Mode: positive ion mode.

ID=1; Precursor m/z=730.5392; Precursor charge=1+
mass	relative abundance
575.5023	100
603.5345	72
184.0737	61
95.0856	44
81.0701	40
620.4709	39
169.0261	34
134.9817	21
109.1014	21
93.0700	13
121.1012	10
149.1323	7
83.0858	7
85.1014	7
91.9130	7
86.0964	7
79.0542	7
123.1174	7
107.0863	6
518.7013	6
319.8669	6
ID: Fragments are those of a phosphatidylcholine. Mass fits PC 32:2, C40H76NO8P, as [M+H]+. Sum composition; the individual chains are not resolved. Observed at 7.5 min.
Peak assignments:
- m/z 79.0542 C6H7+
- m/z 81.0701 C6H9+
- m/z 83.0858 C6H11+
- m/z 85.1014 C6H13+
- m/z 86.0964 C5H12N+
- m/z 93.0700 C7H9+
- m/z 95.0856 C7H11+
- m/z 107.0863 C8H11+
- m/z 109.1014 C8H13+
- m/z 121.1012 C9H13+
- m/z 123.1174 C9H15+
- m/z 149.1323 C11H17+
- m/z 169.0261 C4H10O5P+
- m/z 184.0737 C5H15NO4P+
- m/z 575.5023 C37H67O4+
- m/z 603.5345 C39H71O4+

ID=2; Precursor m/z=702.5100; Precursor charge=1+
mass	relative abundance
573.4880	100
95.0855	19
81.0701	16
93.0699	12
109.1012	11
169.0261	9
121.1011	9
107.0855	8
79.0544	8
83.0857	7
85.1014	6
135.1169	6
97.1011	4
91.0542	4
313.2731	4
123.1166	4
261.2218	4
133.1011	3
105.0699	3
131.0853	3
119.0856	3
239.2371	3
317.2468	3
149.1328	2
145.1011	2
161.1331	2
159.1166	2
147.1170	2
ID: Composition C38H73NO8P+; not identified further. Class: Glycerophospholipids. Observed at 7.4 min.
Peak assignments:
- m/z 79.0544 C6H7+
- m/z 81.0701 C6H9+
- m/z 83.0857 C6H11+
- m/z 85.1014 C6H13+
- m/z 91.0542 C7H7+
- m/z 93.0699 C7H9+
- m/z 95.0855 C7H11+
- m/z 97.1011 C7H13+
- m/z 107.0855 C8H11+
- m/z 109.1012 C8H13+
- m/z 121.1011 C9H13+
- m/z 123.1166 C9H15+
- m/z 135.1169 C10H15+
- m/z 169.0261 C4H10O5P+
- m/z 313.2731 C19H37O3+
- m/z 573.4880 C37H65O4+

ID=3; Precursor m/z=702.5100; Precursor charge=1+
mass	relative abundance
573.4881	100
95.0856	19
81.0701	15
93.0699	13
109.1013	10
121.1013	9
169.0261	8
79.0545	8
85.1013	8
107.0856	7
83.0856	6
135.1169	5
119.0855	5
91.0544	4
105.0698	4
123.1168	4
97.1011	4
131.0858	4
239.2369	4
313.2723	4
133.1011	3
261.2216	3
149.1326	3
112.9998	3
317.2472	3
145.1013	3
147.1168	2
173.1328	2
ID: Composition C38H73NO8P+; not identified further. Observed at 7.6 min.
Peak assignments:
- m/z 79.0545 C6H7+
- m/z 81.0701 C6H9+
- m/z 83.0856 C6H11+
- m/z 85.1013 C6H13+
- m/z 91.0544 C7H7+
- m/z 93.0699 C7H9+
- m/z 95.0856 C7H11+
- m/z 105.0698 C8H9+
- m/z 107.0856 C8H11+
- m/z 109.1013 C8H13+
- m/z 119.0855 C9H11+
- m/z 121.1013 C9H13+
- m/z 123.1168 C9H15+
- m/z 135.1169 C10H15+
- m/z 169.0261 C4H10O5P+
- m/z 573.4881 C37H65O4+

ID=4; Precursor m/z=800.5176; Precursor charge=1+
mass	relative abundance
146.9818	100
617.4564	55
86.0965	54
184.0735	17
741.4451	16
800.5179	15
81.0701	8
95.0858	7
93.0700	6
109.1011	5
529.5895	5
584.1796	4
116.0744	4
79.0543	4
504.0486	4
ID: C44H76NNaO8P+; most likely C44H76NO8P as [M+Na]+. No structure assigned. Class: Glycerophospholipids. Observed at 7.7 min.
Peak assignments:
- m/z 79.0543 C6H7+
- m/z 81.0701 C6H9+
- m/z 86.0965 C5H12N+
- m/z 93.0700 C7H9+
- m/z 95.0858 C7H11+
- m/z 109.1011 C8H13+
- m/z 146.9818 C2H5NaO4P+
- m/z 741.4451 C41H67NaO8P+
- m/z 800.5179 C44H76NNaO8P+ precursor

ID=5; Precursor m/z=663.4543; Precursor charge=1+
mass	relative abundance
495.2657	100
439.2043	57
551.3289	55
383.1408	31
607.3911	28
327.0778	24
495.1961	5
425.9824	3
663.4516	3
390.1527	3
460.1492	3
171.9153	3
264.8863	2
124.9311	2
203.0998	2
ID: [M+H]+, C42H63O4P, CC(C)(C)c1ccc(OP(=O)(Oc2ccc(C(C)(C)C)cc2C(C)(C)C)Oc2ccc(C(C)(C)C)cc2C(C)(C)C)c(C(C)(C)C)c1, Tris(2,4-di-tert-butylphenyl)phosphate [level 2]. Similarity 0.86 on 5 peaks. Observed at 7.5 min.
Peak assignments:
- m/z 383.1408 C22H24O4P+
- m/z 439.2043 C26H32O4P+
- m/z 495.2657 C30H40O4P+
- m/z 551.3289 C34H48O4P+
- m/z 607.3911 C38H56O4P+
- m/z 663.4516 C42H64O4P+ precursor

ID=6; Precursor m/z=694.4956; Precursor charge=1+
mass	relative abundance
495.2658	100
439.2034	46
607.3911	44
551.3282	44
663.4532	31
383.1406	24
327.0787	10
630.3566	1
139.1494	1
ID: Not annotated. Observed at 7.6 min.

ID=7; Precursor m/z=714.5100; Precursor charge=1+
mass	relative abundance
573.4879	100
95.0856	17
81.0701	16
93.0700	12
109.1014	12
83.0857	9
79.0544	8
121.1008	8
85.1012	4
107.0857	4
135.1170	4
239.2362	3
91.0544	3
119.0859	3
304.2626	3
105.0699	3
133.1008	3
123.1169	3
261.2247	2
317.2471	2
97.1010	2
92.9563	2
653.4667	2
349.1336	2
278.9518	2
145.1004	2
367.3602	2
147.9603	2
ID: Fragments are those of a phosphatidylethanolamine. Mass fits PE 34:3, C39H72NO8P, as [M+H]+. Only the total of carbons and double bonds is known. Observed at 7.6 min.
Peak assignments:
- m/z 79.0544 C6H7+
- m/z 81.0701 C6H9+
- m/z 83.0857 C6H11+
- m/z 85.1012 C6H13+
- m/z 93.0700 C7H9+
- m/z 95.0856 C7H11+
- m/z 107.0857 C8H11+
- m/z 109.1014 C8H13+
- m/z 121.1008 C9H13+
- m/z 573.4879 C37H65O4+

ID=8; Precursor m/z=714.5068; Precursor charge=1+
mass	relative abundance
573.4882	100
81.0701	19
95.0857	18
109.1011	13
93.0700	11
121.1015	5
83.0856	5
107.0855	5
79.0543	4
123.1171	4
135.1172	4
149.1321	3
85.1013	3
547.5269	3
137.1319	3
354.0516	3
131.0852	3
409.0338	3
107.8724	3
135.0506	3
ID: Lipid: PE 34:3 (C39H72NO8P, [M+H]+). Sum composition; the individual chains are not resolved. Observed at 7.5 min.
Peak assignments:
- m/z 79.0543 C6H7+
- m/z 81.0701 C6H9+
- m/z 83.0856 C6H11+
- m/z 93.0700 C7H9+
- m/z 95.0857 C7H11+
- m/z 107.0855 C8H11+
- m/z 109.1011 C8H13+
- m/z 121.1015 C9H13+
- m/z 123.1171 C9H15+
- m/z 135.1172 C10H15+
- m/z 573.4882 C37H65O4+

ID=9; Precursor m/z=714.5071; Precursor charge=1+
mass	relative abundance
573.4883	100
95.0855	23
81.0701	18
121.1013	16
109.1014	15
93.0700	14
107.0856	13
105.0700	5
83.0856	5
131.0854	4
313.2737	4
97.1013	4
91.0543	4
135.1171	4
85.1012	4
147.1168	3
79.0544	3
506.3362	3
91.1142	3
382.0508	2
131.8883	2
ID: PE 34:3, C39H72NO8P, [M+H]+; phosphatidylethanolamine by its class-specific fragments. Observed at 7.4 min.
Peak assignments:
- m/z 81.0701 C6H9+
- m/z 83.0856 C6H11+
- m/z 93.0700 C7H9+
- m/z 95.0855 C7H11+
- m/z 105.0700 C8H9+
- m/z 107.0856 C8H11+
- m/z 109.1014 C8H13+
- m/z 121.1013 C9H13+
- m/z 131.0854 C10H11+
- m/z 313.2737 C19H37O3+
- m/z 573.4883 C37H65O4+

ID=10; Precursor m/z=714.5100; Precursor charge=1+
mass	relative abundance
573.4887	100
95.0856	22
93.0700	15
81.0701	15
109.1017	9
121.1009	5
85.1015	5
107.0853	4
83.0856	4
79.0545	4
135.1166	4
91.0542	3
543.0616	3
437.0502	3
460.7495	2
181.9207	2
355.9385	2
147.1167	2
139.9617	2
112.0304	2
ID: phosphatidylethanolamine; PE 34:3; C39H72NO8P; [M+H]+. Observed at 7.4 min.
Peak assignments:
- m/z 81.0701 C6H9+
- m/z 83.0856 C6H11+
- m/z 85.1015 C6H13+
- m/z 93.0700 C7H9+
- m/z 95.0856 C7H11+
- m/z 107.0853 C8H11+
- m/z 109.1017 C8H13+
- m/z 121.1009 C9H13+
- m/z 573.4887 C37H65O4+

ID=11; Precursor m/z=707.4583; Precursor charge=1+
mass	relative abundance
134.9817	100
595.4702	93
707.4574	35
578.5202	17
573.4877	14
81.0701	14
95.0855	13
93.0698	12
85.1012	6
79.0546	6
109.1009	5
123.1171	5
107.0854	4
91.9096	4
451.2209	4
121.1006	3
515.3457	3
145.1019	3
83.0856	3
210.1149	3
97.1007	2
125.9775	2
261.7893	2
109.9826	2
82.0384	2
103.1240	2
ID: C38H69NaO8P+; most likely C38H69O8P as [M+Na]+. No structure assigned. Class: Glycerophospholipids. Observed at 7.5 min.
Peak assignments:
- m/z 79.0546 C6H7+
- m/z 81.0701 C6H9+
- m/z 85.1012 C6H13+
- m/z 93.0698 C7H9+
- m/z 95.0855 C7H11+
- m/z 107.0854 C8H11+
- m/z 109.1009 C8H13+
- m/z 123.1171 C9H15+
- m/z 134.9817 CH5NaO4P+
- m/z 707.4574 C38H69NaO8P+ precursor
Possible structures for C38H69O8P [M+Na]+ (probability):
- CCC=CCC=CCC=CCCCCCCCC(=O)OC(COC(=O)CCCCCCCCCCCCCCC)COP(=O)(O)OC (0.30)
- CCC=CCC=CCC=CCCCCCCCC(=O)OCC(COP(=O)(O)OC)OC(=O)CCCCCCCCCCCCCCC (in silico) (0.04)
- CCCCC=CCC=CCCCCCCCC(=O)OC(COC(=O)CCCCCCCC=CCCCCCCC)COP(=O)(O)OC (0.03)
- other (0.63)

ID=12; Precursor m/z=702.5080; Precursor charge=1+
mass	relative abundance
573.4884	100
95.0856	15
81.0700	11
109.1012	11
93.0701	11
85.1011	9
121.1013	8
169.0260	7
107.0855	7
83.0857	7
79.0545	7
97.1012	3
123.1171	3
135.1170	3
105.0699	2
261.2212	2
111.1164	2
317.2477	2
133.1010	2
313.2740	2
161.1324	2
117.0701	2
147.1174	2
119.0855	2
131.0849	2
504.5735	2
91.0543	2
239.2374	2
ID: Composition C38H73NO8P+; not identified further. Class: Glycerophospholipids. Observed at 7.7 min.
Peak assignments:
- m/z 79.0545 C6H7+
- m/z 81.0700 C6H9+
- m/z 83.0857 C6H11+
- m/z 85.1011 C6H13+
- m/z 93.0701 C7H9+
- m/z 95.0856 C7H11+
- m/z 107.0855 C8H11+
- m/z 109.1012 C8H13+
- m/z 121.1013 C9H13+
- m/z 169.0260 C4H10O5P+
- m/z 573.4884 C37H65O4+

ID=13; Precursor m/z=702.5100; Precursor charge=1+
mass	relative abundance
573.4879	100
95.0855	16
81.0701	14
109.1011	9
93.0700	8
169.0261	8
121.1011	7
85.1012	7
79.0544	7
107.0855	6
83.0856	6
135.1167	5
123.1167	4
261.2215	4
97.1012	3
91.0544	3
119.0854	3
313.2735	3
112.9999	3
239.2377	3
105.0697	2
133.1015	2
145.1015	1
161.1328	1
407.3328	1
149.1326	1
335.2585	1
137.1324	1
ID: Composition C38H73NO8P+; not identified further. Observed at 7.6 min.
Peak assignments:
- m/z 79.0544 C6H7+
- m/z 81.0701 C6H9+
- m/z 83.0856 C6H11+
- m/z 85.1012 C6H13+
- m/z 93.0700 C7H9+
- m/z 95.0855 C7H11+
- m/z 107.0855 C8H11+
- m/z 109.1011 C8H13+
- m/z 121.1011 C9H13+
- m/z 123.1167 C9H15+
- m/z 135.1167 C10H15+
- m/z 169.0261 C4H10O5P+
- m/z 573.4879 C37H65O4+

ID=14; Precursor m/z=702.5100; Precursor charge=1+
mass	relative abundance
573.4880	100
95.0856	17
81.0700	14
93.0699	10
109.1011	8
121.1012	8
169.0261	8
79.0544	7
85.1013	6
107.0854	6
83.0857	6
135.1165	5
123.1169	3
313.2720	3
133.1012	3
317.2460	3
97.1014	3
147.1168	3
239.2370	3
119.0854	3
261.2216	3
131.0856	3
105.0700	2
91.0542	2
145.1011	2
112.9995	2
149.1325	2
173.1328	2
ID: Composition C38H73NO8P+; not identified further. Class: Glycerophospholipids. Observed at 7.5 min.
Peak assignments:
- m/z 79.0544 C6H7+
- m/z 81.0700 C6H9+
- m/z 83.0857 C6H11+
- m/z 85.1013 C6H13+
- m/z 93.0699 C7H9+
- m/z 95.0856 C7H11+
- m/z 107.0854 C8H11+
- m/z 109.1011 C8H13+
- m/z 121.1012 C9H13+
- m/z 135.1165 C10H15+
- m/z 169.0261 C4H10O5P+
- m/z 573.4880 C37H65O4+

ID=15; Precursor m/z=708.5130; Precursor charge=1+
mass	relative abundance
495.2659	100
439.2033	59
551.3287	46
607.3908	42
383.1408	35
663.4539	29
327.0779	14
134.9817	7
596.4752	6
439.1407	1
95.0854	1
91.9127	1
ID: Unknown. Observed at 7.6 min.

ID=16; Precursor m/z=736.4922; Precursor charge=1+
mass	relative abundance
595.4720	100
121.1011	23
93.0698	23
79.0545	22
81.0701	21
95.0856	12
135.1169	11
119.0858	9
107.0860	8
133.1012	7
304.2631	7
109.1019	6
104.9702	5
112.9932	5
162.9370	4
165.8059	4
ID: phosphatidylethanolamine; PE 36:6; C41H70NO8P; [M+H]+. Observed at 7.8 min.
Peak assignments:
- m/z 79.0545 C6H7+
- m/z 81.0701 C6H9+
- m/z 93.0698 C7H9+
- m/z 95.0856 C7H11+
- m/z 107.0860 C8H11+
- m/z 109.1019 C8H13+
- m/z 119.0858 C9H11+
- m/z 121.1011 C9H13+
- m/z 133.1012 C10H13+
- m/z 135.1169 C10H15+
- m/z 304.2631 C20H34NO+
- m/z 595.4720 C39H63O4+

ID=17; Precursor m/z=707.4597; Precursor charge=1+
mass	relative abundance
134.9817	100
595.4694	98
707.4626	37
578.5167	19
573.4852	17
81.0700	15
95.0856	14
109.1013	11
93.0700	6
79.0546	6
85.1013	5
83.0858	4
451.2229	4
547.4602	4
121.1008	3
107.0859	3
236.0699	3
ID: C38H69NaO8P+; most likely C38H69O8P as [M+Na]+. No structure assigned. Class: Glycerophospholipids. Observed at 7.4 min.
Peak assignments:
- m/z 79.0546 C6H7+
- m/z 81.0700 C6H9+
- m/z 83.0858 C6H11+
- m/z 85.1013 C6H13+
- m/z 93.0700 C7H9+
- m/z 95.0856 C7H11+
- m/z 109.1013 C8H13+
- m/z 134.9817 CH5NaO4P+
- m/z 451.2229 C22H37NaO6P+
- m/z 707.4626 C38H69NaO8P+ precursor
Possible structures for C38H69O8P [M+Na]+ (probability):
- CCC=CCC=CCC=CCCCCCCCC(=O)OC(COC(=O)CCCCCCCCCCCCCCC)COP(=O)(O)OC (0.30)
- CCC=CCC=CCC=CCCCCCCCC(=O)OCC(COP(=O)(O)OC)OC(=O)CCCCCCCCCCCCCCC (in silico) (0.04)
- CCCCC=CCC=CCCCCCCCC(=O)OC(COC(=O)CCCCCCCC=CCCCCCCC)COP(=O)(O)OC (0.03)
- other (0.63)

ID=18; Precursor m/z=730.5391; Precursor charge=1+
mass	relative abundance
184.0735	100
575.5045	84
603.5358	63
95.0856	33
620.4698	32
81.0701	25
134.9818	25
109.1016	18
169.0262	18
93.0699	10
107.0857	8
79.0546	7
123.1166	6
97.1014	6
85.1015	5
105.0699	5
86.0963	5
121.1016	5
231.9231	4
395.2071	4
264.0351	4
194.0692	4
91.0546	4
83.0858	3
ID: PC 32:2, C40H76NO8P, [M+H]+; phosphatidylcholine by its class-specific fragments. Observed at 7.6 min.
Peak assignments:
- m/z 79.0546 C6H7+
- m/z 81.0701 C6H9+
- m/z 85.1015 C6H13+
- m/z 86.0963 C5H12N+
- m/z 93.0699 C7H9+
- m/z 95.0856 C7H11+
- m/z 97.1014 C7H13+
- m/z 105.0699 C8H9+
- m/z 107.0857 C8H11+
- m/z 109.1016 C8H13+
- m/z 121.1016 C9H13+
- m/z 123.1166 C9H15+
- m/z 169.0262 C4H10O5P+
- m/z 184.0735 C5H15NO4P+
- m/z 575.5045 C37H67O4+
- m/z 603.5358 C39H71O4+

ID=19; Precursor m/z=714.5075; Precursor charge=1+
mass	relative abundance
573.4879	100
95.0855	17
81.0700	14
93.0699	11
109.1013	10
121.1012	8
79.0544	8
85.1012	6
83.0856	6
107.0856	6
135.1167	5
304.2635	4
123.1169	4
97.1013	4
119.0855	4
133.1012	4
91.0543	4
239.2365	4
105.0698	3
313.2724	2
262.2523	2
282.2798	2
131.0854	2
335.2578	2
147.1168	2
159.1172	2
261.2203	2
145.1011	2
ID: phosphatidylethanolamine; PE 34:3; C39H72NO8P; [M+H]+. Observed at 7.7 min.
Peak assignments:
- m/z 79.0544 C6H7+
- m/z 81.0700 C6H9+
- m/z 83.0856 C6H11+
- m/z 85.1012 C6H13+
- m/z 93.0699 C7H9+
- m/z 95.0855 C7H11+
- m/z 107.0856 C8H11+
- m/z 109.1013 C8H13+
- m/z 121.1012 C9H13+
- m/z 135.1167 C10H15+
- m/z 304.2635 C20H34NO+
- m/z 573.4879 C37H65O4+

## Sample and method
Species: Cucumis melo
Acquired on: Q Exactive
Study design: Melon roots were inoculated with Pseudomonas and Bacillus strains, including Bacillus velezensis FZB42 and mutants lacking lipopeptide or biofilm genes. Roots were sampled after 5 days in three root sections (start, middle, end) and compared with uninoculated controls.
Sample: material: root, end section; time: 5 days
Study: bacterized roots
Accession: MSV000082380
